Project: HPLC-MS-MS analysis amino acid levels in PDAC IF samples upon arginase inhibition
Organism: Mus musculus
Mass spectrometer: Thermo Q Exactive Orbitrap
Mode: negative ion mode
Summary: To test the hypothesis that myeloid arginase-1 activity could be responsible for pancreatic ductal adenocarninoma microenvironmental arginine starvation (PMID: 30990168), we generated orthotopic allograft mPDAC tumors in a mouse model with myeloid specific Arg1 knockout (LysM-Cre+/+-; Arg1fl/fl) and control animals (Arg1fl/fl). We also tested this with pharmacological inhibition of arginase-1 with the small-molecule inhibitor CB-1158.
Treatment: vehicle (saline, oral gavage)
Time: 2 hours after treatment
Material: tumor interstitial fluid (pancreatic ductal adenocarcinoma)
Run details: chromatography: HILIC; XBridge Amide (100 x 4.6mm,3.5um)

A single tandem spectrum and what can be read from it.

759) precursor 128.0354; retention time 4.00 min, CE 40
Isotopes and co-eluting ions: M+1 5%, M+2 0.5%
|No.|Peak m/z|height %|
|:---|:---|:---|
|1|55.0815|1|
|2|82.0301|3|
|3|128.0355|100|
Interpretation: Composition C5H6NO3-; not identified further.
